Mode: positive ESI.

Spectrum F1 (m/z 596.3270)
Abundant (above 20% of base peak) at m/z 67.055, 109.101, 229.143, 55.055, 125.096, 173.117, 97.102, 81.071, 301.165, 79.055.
Likely formula C27H46O13 ([M+NH4]+, ion C27H50NO13+). (p = 0.93). Energy setting: 27.5.
Peak assignments: 301.165 C15H25O6+; 229.143 C12H21O4+; 173.117 C9H17O3+; 125.096 C8H13O+; 109.101 C8H13+; 97.102 C7H13+; 81.071 C6H9+; 79.055 C6H7+; 67.055 C5H7+; 55.055 C4H7+

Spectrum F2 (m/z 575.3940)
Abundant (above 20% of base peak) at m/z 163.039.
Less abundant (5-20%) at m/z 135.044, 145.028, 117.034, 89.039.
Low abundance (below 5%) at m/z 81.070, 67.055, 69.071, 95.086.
Tentative composition C34H55O7+. (p = 0.84). Energy setting: 27.5.
Peak assignments: 163.039 C9H7O3+; 145.028 C9H5O2+; 135.044 C8H7O2+; 117.034 C8H5O+; 89.039 C7H5+

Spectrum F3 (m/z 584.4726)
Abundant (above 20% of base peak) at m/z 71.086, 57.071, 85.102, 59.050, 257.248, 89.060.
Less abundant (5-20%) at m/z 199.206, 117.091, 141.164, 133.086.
Likely formula C30H62O9 ([M+NH4]+, ion C30H66NO9+). (p = 0.92). Energy setting: 27.5.
Peak assignments: 257.248 C16H33O2+; 199.206 C13H27O+; 141.164 C10H21+; 133.086 C6H13O3+; 117.091 C6H13O2+; 89.060 C4H9O2+; 85.102 C6H13+; 71.086 C5H11+; 59.050 C3H7O+; 57.071 C4H9+
Candidates for C30H62O9 [M+NH4]+, with the chance of each: CCCCCCCCCCOCC(C)OCC(C)OCC(C)OCC(C)OCCOCCOCCOCCO (in silico) 0.22; something else 0.78

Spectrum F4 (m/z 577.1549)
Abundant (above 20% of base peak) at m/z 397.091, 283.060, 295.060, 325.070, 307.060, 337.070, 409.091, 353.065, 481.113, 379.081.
Composition C27H29O14+; not identified further. Likely class: Flavonoids. (p = 1.00). Energy setting: 27.5.
Peak assignments: 481.113 C25H21O10+ loss of C2H8O4; 397.091 C21H17O8+; 379.081 C21H15O7+; 353.065 C19H13O7+; 325.070 C18H13O6+; 307.060 C18H11O5+; 295.060 C17H11O5+; 283.060 C16H11O5+

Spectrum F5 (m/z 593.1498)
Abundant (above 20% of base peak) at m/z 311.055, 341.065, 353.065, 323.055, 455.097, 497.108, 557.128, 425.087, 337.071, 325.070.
Likely formula C27H28O15 ([M+H]+, ion C27H29O15+). (p = 0.95). Energy setting: 27.5.
Peak assignments: 497.108 C25H21O11+ loss of C2H8O4; 455.097 C23H19O10+; 425.087 C22H17O9+; 353.065 C19H13O7+; 341.065 C18H13O7+; 337.071 C19H13O6+; 323.055 C18H11O6+; 311.055 C17H11O6+

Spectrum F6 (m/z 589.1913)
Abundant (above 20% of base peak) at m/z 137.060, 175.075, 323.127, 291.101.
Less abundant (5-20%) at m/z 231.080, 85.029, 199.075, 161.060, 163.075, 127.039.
Composition C29H33O13+; not identified further. (p = 0.99). Energy setting: 27.5.
Peak assignments: 231.080 C17H11O+; 199.075 C13H11O2+; 175.075 C11H11O2+; 163.075 C10H11O2+; 161.060 C10H9O2+; 137.060 C8H9O2+; 127.039 C6H7O3+; 85.029 C4H5O2+

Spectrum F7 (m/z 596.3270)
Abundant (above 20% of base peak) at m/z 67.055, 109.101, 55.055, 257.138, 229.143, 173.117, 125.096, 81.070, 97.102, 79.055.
Likely formula C27H46O13 ([M+NH4]+, ion C27H50NO13+). (p = 0.93). Energy setting: 27.5.
Peak assignments: 257.138 C13H21O5+; 229.143 C12H21O4+; 173.117 C9H17O3+; 125.096 C8H13O+; 109.101 C8H13+; 97.102 C7H13+; 81.070 C6H9+; 79.055 C6H7+; 67.055 C5H7+; 55.055 C4H7+

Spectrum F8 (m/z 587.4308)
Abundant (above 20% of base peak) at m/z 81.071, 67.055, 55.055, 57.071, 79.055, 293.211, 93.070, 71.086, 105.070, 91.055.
Composition C36H59O6+; not identified further. (p = 0.93). Energy setting: 27.5.
Peak assignments: 293.211 C18H29O3+; 105.070 C8H9+; 93.070 C7H9+; 91.055 C7H7+; 81.071 C6H9+; 79.055 C6H7+; 71.086 C5H11+; 67.055 C5H7+; 57.071 C4H9+; 55.055 C4H7+

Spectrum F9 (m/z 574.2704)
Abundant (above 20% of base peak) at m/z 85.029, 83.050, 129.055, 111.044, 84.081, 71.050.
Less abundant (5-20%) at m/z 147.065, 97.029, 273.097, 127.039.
Composition C23H44NO15+; not identified further. (p = 1.00). Energy setting: 27.5.
Peak assignments: 273.097 C12H17O7+; 147.065 C6H11O4+; 129.055 C6H9O3+; 127.039 C6H7O3+; 111.044 C6H7O2+; 97.029 C5H5O2+; 85.029 C4H5O2+; 83.050 C5H7O+; 71.050 C4H7O+

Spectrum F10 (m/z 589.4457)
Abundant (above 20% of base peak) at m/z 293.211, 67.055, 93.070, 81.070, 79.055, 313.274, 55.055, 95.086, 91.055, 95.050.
Composition C36H61O6+; not identified further. (p = 0.99). Energy setting: 27.5.
Peak assignments: 313.274 C19H37O3+; 293.211 C18H29O3+; 95.086 C7H11+; 95.050 C6H7O+; 93.070 C7H9+; 91.055 C7H7+; 81.070 C6H9+; 79.055 C6H7+; 67.055 C5H7+; 55.055 C4H7+

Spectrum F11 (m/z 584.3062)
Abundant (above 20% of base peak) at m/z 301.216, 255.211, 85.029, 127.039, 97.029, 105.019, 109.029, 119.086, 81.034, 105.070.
Likely formula C29H42O11 ([M+NH4]+, ion C29H46NO11+). Likely class: Prenol lipids. (p = 0.99). Energy setting: 27.5.
Peak assignments: 301.216 C20H29O2+; 255.211 C19H27+; 127.039 C6H7O3+; 119.086 C9H11+; 109.029 C6H5O2+; 105.070 C8H9+; 105.019 C3H5O4+; 97.029 C5H5O2+; 85.029 C4H5O2+; 81.034 C5H5O+

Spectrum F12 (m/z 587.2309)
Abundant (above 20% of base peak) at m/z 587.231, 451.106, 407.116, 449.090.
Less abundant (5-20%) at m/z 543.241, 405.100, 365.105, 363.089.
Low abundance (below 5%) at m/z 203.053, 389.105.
Likely formula C25H40O14 ([M+Na]+, ion C25H40NaO14+). (p = 0.98). Energy setting: 27.5.
Peak assignments: 587.231 C25H40NaO14+ (precursor); 543.241 C24H40NaO12+ loss of CO2; 451.106 C15H24NaO14+; 449.090 C15H22NaO14+; 407.116 C14H24NaO12+; 405.100 C14H22NaO12+; 365.105 C12H22NaO11+; 203.053 C6H12NaO6+

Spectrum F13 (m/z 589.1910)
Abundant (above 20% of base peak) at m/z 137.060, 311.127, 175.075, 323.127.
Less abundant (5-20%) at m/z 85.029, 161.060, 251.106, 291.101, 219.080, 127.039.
Composition C29H33O13+; not identified further. (p = 0.99). Energy setting: 27.5.
Peak assignments: 311.127 C19H19O4+; 291.101 C19H15O3+; 251.106 C17H15O2+; 219.080 C16H11O+; 175.075 C11H11O2+; 161.060 C10H9O2+; 137.060 C8H9O2+; 127.039 C6H7O3+; 85.029 C4H5O2+

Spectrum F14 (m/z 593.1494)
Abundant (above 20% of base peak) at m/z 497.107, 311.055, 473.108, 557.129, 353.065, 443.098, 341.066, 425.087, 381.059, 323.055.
Level 4: C27H19F3N8O5 | [M+H]+. Energy setting: 27.5.
Peak assignments: 557.129 C27H16F3N8O3+ loss of 2 H2O; 497.107 C24H16F3N4O5+ loss of C3H4N4; 353.065 C18H8F3N4O+; 341.066 C17H8F3N4O+

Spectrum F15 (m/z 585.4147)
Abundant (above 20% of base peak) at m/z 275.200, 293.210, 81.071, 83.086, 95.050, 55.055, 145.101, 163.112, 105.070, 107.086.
Composition C36H57O6+; not identified further. (p = 0.94). Energy setting: 27.5.
Peak assignments: 275.200 C18H27O2+; 163.112 C11H15O+; 145.101 C11H13+; 107.086 C8H11+; 105.070 C8H9+; 95.050 C6H7O+; 83.086 C6H11+; 81.071 C6H9+; 55.055 C4H7+

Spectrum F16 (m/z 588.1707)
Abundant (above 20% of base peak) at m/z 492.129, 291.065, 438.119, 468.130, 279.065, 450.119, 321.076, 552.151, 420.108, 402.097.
Likely formula C28H29NO13 ([M+H]+, ion C28H30NO13+). (p = 0.85). Energy setting: 27.5.
Peak assignments: 552.151 C28H26NO11+ loss of 2 H2O; 492.129 C26H22NO9+ loss of C2H8O4; 468.130 C24H22NO9+; 450.119 C24H20NO8+; 438.119 C23H20NO8+; 420.108 C23H18NO7+; 321.076 C19H13O5+; 291.065 C18H11O4+; 279.065 C17H11O4+

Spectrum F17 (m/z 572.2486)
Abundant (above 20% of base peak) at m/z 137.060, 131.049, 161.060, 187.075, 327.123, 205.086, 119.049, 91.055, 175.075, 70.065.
Composition C30H38NO10+; not identified further. (p = 1.00). Energy setting: 27.5.
Peak assignments: 327.123 C19H19O5+; 205.086 C12H13O3+; 187.075 C12H11O2+; 175.075 C11H11O2+; 161.060 C10H9O2+; 137.060 C8H9O2+; 131.049 C9H7O+; 119.049 C8H7O+; 91.055 C7H7+

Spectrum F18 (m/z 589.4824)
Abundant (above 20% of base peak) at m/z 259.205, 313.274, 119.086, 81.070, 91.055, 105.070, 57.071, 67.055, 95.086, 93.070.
Likely formula C37H64O5 ([M+H]+, ion C37H65O5+). (p = 0.90). Energy setting: 27.5.
Peak assignments: 313.274 C19H37O3+; 259.205 C18H27O+; 119.086 C9H11+; 105.070 C8H9+; 95.086 C7H11+; 93.070 C7H9+; 91.055 C7H7+; 81.070 C6H9+; 67.055 C5H7+; 57.071 C4H9+

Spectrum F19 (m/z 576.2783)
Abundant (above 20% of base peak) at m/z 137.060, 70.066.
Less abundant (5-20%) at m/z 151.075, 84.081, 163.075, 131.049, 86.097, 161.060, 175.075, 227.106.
Composition C30H42NO10+; not identified further. (p = 0.99). Energy setting: 27.5.
Peak assignments: 175.075 C11H11O2+; 163.075 C10H11O2+; 161.060 C10H9O2+; 151.075 C9H11O2+; 137.060 C8H9O2+; 131.049 C9H7O+

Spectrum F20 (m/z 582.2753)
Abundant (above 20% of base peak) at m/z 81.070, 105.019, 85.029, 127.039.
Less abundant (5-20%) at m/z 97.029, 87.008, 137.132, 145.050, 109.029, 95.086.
Likely formula C25H40O14 ([M+NH4]+, ion C25H44NO14+). (p = 0.98). Energy setting: 27.5.
Peak assignments: 145.050 C6H9O4+; 137.132 C10H17+; 127.039 C6H7O3+; 109.029 C6H5O2+; 105.019 C3H5O4+; 97.029 C5H5O2+; 95.086 C7H11+; 87.008 C3H3O3+; 85.029 C4H5O2+; 81.070 C6H9+

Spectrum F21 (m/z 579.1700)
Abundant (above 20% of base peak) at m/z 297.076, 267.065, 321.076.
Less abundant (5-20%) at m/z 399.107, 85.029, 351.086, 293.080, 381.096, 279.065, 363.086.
Likely formula C27H30O14 ([M+H]+, ion C27H31O14+). Likely class: Flavonoids. (p = 0.96). Energy setting: 27.5.
Peak assignments: 321.076 C19H13O5+; 297.076 C17H13O5+; 279.065 C17H11O4+; 267.065 C16H11O4+; 85.029 C4H5O2+

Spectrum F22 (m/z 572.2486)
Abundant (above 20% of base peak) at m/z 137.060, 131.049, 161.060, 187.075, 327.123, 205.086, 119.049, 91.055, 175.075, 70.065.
Composition C30H38NO10+; not identified further. (p = 1.00). Energy setting: 27.5.
Peak assignments: 327.123 C19H19O5+; 205.086 C12H13O3+; 187.075 C12H11O2+; 175.075 C11H11O2+; 161.060 C10H9O2+; 137.060 C8H9O2+; 131.049 C9H7O+; 119.049 C8H7O+; 91.055 C7H7+

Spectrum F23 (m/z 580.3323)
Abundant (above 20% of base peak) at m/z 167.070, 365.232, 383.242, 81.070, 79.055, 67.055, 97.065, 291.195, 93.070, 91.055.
Composition C27H50NO12+; not identified further. (p = 0.97). Energy setting: 27.5.
Peak assignments: 291.195 C18H27O3+; 167.070 C9H11O3+; 97.065 C6H9O+; 93.070 C7H9+; 91.055 C7H7+; 81.070 C6H9+; 79.055 C6H7+; 67.055 C5H7+

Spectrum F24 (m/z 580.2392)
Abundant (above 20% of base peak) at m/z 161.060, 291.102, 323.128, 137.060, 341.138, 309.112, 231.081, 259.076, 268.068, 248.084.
Composition C28H38NO12+; not identified further. (p = 1.00). Energy setting: 27.5.
Peak assignments: 341.138 C20H21O5+; 323.128 C20H19O4+; 309.112 C19H17O4+; 291.102 C19H15O3+; 259.076 C18H11O2+; 248.084 C17H12O2+•; 231.081 C17H11O+; 161.060 C10H9O2+; 137.060 C8H9O2+

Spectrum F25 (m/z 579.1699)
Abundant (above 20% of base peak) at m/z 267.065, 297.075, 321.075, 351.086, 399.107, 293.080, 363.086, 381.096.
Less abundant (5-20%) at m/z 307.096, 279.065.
Likely formula C27H30O14 ([M+H]+, ion C27H31O14+). (p = 0.97). Energy setting: 27.5.
Peak assignments: 399.107 C21H19O8+; 297.075 C17H13O5+; 279.065 C17H11O4+; 267.065 C16H11O4+

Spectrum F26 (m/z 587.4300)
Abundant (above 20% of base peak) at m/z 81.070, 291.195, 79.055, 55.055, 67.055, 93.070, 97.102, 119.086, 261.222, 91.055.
Composition C36H59O6+; not identified further. (p = 0.93). Energy setting: 27.5.
Peak assignments: 291.195 C18H27O3+; 261.222 C18H29O+; 119.086 C9H11+; 97.102 C7H13+; 93.070 C7H9+; 91.055 C7H7+; 81.070 C6H9+; 79.055 C6H7+; 67.055 C5H7+; 55.055 C4H7+

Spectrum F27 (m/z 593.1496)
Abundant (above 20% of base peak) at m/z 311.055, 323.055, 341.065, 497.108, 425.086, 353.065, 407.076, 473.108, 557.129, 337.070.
Likely formula C27H28O15 ([M+H]+, ion C27H29O15+). (p = 0.95). Energy setting: 27.5.
Peak assignments: 557.129 C27H25O13+ loss of 2 H2O; 497.108 C25H21O11+ loss of C2H8O4; 473.108 C23H21O11+; 425.086 C22H17O9+; 353.065 C19H13O7+; 323.055 C18H11O6+; 311.055 C17H11O6+

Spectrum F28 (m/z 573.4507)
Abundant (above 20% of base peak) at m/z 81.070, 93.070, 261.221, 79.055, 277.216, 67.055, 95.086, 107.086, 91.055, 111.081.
Precursor ion composition C36H61O5+; no structure assigned. Energy setting: 27.5.
Peak assignments: 277.216 C18H29O2+; 261.221 C18H29O+; 111.081 C7H11O+; 107.086 C8H11+; 95.086 C7H11+; 93.070 C7H9+; 91.055 C7H7+; 81.070 C6H9+; 79.055 C6H7+; 67.055 C5H7+

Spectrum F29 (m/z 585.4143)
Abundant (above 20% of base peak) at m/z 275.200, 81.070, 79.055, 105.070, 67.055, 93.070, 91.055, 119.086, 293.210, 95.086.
Composition C36H57O6+; not identified further. (p = 0.94). Energy setting: 27.5.
Peak assignments: 275.200 C18H27O2+; 119.086 C9H11+; 105.070 C8H9+; 95.086 C7H11+; 93.070 C7H9+; 91.055 C7H7+; 81.070 C6H9+; 79.055 C6H7+; 67.055 C5H7+

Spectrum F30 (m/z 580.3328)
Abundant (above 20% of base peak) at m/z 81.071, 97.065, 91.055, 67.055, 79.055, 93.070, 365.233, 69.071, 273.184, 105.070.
Composition C27H50NO12+; not identified further. (p = 0.97). Energy setting: 27.5.
Peak assignments: 273.184 C18H25O2+; 105.070 C8H9+; 97.065 C6H9O+; 93.070 C7H9+; 91.055 C7H7+; 81.071 C6H9+; 79.055 C6H7+; 69.071 C5H9+; 67.055 C5H7+

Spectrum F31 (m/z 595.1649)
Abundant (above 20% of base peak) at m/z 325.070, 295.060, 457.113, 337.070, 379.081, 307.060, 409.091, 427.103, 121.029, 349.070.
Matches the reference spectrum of Vicenin 2. Formula C27H30O15, ion [M+H]+, structure c1c(-c2ccc(O)cc2)oc2c(C3OC(CO)C(O)C(O)C3O)c(O)c(C3OC(CO)C(O)C(O)C3O)c(O)c2c1=O. Alternative with the same formula: 5,7-dihydroxy-3-(4-hydroxyphenyl)-6,8-bis[3,4,5-trihydroxy-6-(hydroxymethyl)oxan-2-yl]chromen-4-one (O=c1c(-c2ccc(O)cc2)coc2c(C3OC(CO)C(O)C(O)C3O)c(O)c(C3OC(CO)C(O)C(O)C3O)c(O)c12). Energy setting: 27.5.
Peak assignments: 457.113 C23H21O10+; 427.103 C22H19O9+; 337.070 C19H13O6+; 307.060 C18H11O5+; 295.060 C17H11O5+; 121.029 C7H5O2+

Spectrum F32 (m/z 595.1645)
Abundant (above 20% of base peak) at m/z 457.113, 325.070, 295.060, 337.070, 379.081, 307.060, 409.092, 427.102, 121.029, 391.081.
C27H30O15, seen as [M+H]+. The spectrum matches Vicenin 2, O=c1cc(-c2ccc(O)cc2)oc2c(C3OC(CO)C(O)C(O)C3O)c(O)c(C3OC(CO)C(O)C(O)C3O)c(O)c12 (MSI level 2). Energy setting: 27.5.
Peak assignments: 457.113 C23H21O10+; 427.102 C22H19O9+; 307.060 C18H11O5+; 295.060 C17H11O5+; 121.029 C7H5O2+

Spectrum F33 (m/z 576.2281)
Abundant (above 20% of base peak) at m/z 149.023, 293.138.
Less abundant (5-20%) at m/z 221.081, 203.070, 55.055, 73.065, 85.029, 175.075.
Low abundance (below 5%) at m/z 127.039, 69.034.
Likely formula C25H34O14 ([M+NH4]+, ion C25H38NO14+). (p = 0.96). Energy setting: 27.5.
Peak assignments: 293.138 C16H21O5+; 221.081 C12H13O4+; 203.070 C12H11O3+; 175.075 C11H11O2+; 149.023 C8H5O3+; 127.039 C6H7O3+; 85.029 C4H5O2+; 73.065 C4H9O+; 55.055 C4H7+

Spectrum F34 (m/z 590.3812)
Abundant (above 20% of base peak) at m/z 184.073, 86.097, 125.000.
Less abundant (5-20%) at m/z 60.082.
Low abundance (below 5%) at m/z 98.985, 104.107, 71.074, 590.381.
[M+H]+ of PC 22:2, C30H56NO8P. (p = 0.96). Energy setting: 27.5.
Peak assignments: 590.381 C30H57NO8P+ (precursor); 184.073 C5H15NO4P+; 125.000 C2H6O4P+; 86.097 C5H12N+; 60.082 C3H10N+

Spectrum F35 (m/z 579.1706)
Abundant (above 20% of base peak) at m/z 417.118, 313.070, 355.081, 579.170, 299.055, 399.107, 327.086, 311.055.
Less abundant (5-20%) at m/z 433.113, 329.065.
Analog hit: a known compound | O=c1cc(-c2ccc(O)c(O)c2)oc2c(C3OC(CO)C(O)C(O)C3OC3OC(CO)C(O)C(O)C3O)c(O)cc(O)c12 | [M+H]+ | delta -31.9898 | -O2. Ion C27H31O14+, neutral C27H30O14. The formula is firmer than the structure. Energy setting: 27.5.
Peak assignments: 579.170 C27H31O14+ (precursor); 417.118 C21H21O9+; 399.107 C21H19O8+; 329.065 C17H13O7+; 313.070 C17H13O6+; 311.055 C17H11O6+; 299.055 C16H11O6+

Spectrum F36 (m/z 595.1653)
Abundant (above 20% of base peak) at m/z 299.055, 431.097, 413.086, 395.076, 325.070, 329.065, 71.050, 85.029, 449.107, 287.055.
Composition C27H31O15+; not identified further. (p = 1.00). Energy setting: 27.5.
Peak assignments: 449.107 C21H21O11+; 431.097 C21H19O10+; 413.086 C21H17O9+; 329.065 C17H13O7+; 299.055 C16H11O6+; 287.055 C15H11O6+; 85.029 C4H5O2+; 71.050 C4H7O+

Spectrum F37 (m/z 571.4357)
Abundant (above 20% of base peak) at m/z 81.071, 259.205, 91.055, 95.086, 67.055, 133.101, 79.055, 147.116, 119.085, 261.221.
Composition C36H59O5+; not identified further. (p = 0.95). Energy setting: 27.5.
Peak assignments: 261.221 C18H29O+; 147.116 C11H15+; 133.101 C10H13+; 119.085 C9H11+; 95.086 C7H11+; 91.055 C7H7+; 81.071 C6H9+; 79.055 C6H7+; 67.055 C5H7+

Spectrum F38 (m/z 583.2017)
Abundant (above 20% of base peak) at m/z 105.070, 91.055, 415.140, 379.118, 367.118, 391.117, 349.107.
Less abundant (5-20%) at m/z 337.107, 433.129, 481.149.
Level 2: 1-[2,4,6-Trihydroxy-3,5-bis(beta-D-glucopyranosyl)phenyl]-3-phenyl-1-propanone | C27H34O14 | [M+H]+ | O=C(CCc1ccccc1)c1c(O)c(C2OC(CO)C(O)C(O)C2O)c(O)c(C2OC(CO)C(O)C(O)C2O)c1O. Energy setting: 27.5.
Peak assignments: 481.149 C26H25O9+; 433.129 C25H21O7+; 415.140 C22H23O8+; 105.070 C8H9+ from *CCc1ccccc1; 91.055 C7H7+ benzyl/tropylium

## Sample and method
Organism listed for the study: Passiflora edulis
Acquired on: Q Exactive
Title: Reference metabolome of Passiflora edulis, several tissues, redundant spectra removed
